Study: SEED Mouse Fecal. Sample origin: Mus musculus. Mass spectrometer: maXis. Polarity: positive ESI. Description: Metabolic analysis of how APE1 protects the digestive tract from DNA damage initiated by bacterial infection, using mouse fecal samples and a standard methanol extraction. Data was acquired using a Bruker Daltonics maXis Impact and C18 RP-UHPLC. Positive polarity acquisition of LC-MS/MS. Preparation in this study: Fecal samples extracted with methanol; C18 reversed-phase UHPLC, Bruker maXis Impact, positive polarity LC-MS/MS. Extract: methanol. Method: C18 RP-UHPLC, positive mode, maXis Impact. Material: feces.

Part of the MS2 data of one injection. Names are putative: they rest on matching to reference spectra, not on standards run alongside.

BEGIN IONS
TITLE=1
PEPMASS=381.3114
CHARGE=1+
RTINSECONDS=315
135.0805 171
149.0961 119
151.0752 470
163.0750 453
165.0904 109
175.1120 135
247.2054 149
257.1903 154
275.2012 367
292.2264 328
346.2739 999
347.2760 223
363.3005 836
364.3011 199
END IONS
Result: Best ion formula, uncertain: C22H41N2O3+.

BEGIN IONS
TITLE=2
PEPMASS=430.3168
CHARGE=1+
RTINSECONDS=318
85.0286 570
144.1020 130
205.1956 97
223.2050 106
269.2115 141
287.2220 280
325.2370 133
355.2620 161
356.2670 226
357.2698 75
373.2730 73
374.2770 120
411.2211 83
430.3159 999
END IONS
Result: Lipid: CAR 16:1;O2 (C23H43NO6, [M+H]+).

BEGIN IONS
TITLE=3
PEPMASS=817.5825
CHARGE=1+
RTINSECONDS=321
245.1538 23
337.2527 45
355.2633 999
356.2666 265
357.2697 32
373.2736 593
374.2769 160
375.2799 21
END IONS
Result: Ion formula C48H81O10+; adduct and structure open. Likely class: Steroids and steroid derivatives.

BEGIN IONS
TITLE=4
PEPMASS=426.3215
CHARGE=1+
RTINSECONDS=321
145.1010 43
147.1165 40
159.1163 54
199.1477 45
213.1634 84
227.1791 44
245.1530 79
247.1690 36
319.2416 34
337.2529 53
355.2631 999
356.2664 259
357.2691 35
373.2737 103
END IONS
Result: Tentative: cholic acid (C24H40O5, [M+NH4]+), CC(CCC(=O)O)C1CCC2C3C(O)CC4CC(O)CCC4(C)C3CC(O)C12C, or a close isomer.

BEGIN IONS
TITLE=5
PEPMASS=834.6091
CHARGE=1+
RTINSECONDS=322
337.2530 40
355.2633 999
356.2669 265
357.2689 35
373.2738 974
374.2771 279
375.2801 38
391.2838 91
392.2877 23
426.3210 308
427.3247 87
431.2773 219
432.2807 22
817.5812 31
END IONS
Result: Ion formula C48H84NO10+; adduct and structure open. Likely class: Steroids and steroid derivatives.

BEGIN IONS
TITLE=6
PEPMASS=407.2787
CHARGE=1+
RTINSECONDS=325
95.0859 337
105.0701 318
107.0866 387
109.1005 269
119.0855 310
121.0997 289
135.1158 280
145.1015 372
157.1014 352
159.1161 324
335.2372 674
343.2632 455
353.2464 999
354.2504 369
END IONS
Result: Best ion formula, uncertain: C24H39O5+. Likely class: Steroids and steroid derivatives.

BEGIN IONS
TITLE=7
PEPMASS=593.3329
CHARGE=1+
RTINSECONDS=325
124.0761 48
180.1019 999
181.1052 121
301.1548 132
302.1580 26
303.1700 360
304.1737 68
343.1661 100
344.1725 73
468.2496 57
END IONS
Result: C33H45N4O6+; most likely C33H44N4O6 as [M+H]+. No structure assigned. Likely class: Tetrapyrroles and derivatives.
Candidates for C33H44N4O6 [M+H]+, with the chance of each: Urobilinogen, CCC1=C(C)C(Cc2[nH]c(Cc3[nH]c(CC4NC(=O)C(C)=C4CC)c(C)c3CCC(=O)O)c(CCC(=O)O)c2C)NC1=O 47% | CCC1=C(C)C(Cc2[nH]c(Cc3[nH]c(CC4NC(=O)C(CC)=C4C)c(C)c3CCC(=O)O)c(CCC(=O)O)c2C)NC1=O 14% | other 39%

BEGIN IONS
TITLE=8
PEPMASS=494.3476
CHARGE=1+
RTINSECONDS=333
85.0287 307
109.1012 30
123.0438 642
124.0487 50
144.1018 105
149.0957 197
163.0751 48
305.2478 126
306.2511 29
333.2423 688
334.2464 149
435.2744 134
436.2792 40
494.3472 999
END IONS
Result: Level 3: CAR 21:4;O2 | C28H47NO6 | [M+H]+. Only the carbons, unsaturation and extra oxygens of the chain are known.

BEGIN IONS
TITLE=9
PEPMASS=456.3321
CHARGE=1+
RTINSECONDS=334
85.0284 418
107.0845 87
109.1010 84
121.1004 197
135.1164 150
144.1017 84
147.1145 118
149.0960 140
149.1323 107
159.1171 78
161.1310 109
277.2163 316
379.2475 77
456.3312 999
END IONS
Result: [M+H]+ of CAR 18:2;O2, C25H45NO6 (rule-based lipid annotation).

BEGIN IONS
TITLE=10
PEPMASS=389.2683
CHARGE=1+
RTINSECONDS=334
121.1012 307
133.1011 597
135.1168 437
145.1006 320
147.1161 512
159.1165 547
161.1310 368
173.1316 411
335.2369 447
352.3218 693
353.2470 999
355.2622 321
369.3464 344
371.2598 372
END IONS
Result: Ion formula C24H37O4+; adduct and structure open. Likely class: Steroids and steroid derivatives.

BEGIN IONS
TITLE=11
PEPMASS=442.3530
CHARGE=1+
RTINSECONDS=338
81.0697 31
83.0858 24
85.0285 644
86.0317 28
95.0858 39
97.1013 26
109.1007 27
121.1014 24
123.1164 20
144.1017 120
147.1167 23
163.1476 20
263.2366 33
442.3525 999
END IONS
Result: Lipid: CAR 18:1;O (C25H47NO5, [M+H]+).

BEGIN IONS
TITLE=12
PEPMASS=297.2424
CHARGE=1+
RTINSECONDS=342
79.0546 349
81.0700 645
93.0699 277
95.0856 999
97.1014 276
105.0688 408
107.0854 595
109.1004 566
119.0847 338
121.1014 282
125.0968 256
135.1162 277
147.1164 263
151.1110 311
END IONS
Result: Ion formula C18H33O3+; adduct and structure open.

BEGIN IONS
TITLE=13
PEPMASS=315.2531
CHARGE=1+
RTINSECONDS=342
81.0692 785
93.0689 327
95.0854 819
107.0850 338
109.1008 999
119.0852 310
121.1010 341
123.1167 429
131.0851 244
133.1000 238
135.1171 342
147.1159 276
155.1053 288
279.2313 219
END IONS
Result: C18H35O4+; most likely C18H34O4 as [M+H]+. No structure assigned.
Candidates for C18H34O4 [M+H]+, with the chance of each: 18-hydroxy-(9,10)-epoxy-octadecanoate, O=C(O)CCCCCCCC1OC1CCCCCCCCO 11% | other 89%

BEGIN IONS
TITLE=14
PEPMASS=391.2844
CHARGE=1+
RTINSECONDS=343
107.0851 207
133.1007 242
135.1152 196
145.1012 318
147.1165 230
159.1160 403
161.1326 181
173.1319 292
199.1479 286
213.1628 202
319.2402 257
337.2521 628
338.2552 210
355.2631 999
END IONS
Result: C24H39O4+; most likely C24H38O4 as [M+H]+. No structure assigned. Likely class: Steroids and steroid derivatives.
Candidates for C24H38O4 [M+H]+, with the chance of each: 3beta,6beta-Dihydroxychol-4-en-24-oic Acid, CC(CCC(=O)O)C1CCC2C3CC(O)C4=CC(O)CCC4(C)C3CCC12C 6% | 3beta,7beta-Dihydroxychol-5-en-24-oic Acid, CC(CCC(=O)O)C1CCC2C3C(O)C=C4CC(O)CCC4(C)C3CCC12C 6% | other 88%

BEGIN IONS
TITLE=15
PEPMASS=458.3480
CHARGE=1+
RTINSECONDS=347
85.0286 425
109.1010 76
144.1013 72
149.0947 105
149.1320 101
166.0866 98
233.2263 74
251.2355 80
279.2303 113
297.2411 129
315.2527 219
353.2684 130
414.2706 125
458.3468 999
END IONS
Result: [M+H]+ of CAR 18:1;O2, C25H47NO6 (rule-based lipid annotation). Only the carbons, unsaturation and extra oxygens of the chain are known.

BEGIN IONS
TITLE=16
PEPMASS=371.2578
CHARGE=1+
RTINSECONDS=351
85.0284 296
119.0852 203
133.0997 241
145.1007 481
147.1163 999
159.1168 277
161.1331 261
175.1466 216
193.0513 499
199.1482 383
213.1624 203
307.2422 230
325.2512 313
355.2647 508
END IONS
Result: Ion formula C24H35O3+; adduct and structure open.
Candidates for C24H36O4 [M+H-H2O]+, with the chance of each: 3,12-Diketocholanic acid, CC(CCC(=O)O)C1CCC2C3CCC4CC(=O)CCC4(C)C3CC(=O)C12C 42% | other 58%

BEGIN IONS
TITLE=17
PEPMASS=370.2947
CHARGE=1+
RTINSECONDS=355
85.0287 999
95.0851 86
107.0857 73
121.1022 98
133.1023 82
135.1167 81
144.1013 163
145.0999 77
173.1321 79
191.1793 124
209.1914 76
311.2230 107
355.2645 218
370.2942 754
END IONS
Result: Fragments are those of a acylcarnitine. Mass fits CAR 14:1, C21H39NO4, as [M+H]+.

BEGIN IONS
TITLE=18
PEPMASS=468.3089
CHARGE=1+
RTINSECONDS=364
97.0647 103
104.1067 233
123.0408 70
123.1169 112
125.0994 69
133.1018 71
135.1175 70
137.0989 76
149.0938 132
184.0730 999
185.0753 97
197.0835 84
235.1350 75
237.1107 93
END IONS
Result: Level 3: LPC 14:0 | C22H46NO7P | [M+H]+.

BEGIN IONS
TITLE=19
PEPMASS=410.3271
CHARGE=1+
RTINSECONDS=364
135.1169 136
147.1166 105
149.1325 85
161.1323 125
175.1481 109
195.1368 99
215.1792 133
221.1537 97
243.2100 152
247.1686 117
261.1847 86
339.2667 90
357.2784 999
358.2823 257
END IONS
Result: [M+NH4]+ of C24H40O4. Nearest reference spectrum Deoxycholic acid, C1(O)CC2C(CCC3CC(O)CCC32C)C2CCC(C(C)CCC(=O)O)C12C; the fit is partial, so an isomer is as likely. The isomer ChenoDeoxyCholic acid (CC(CCC(=O)O)C1CCC2C3C(O)CC4CC(O)CCC4(C)C3CCC12C) fits about as well.

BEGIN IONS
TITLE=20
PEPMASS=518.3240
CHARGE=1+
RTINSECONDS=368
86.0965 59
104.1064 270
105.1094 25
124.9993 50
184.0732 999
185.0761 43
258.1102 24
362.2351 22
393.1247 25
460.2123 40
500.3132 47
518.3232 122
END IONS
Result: lysophosphatidylcholine; LPC 18:3; C26H48NO7P; [M+H]+. Double-bond position and branching are not determined.
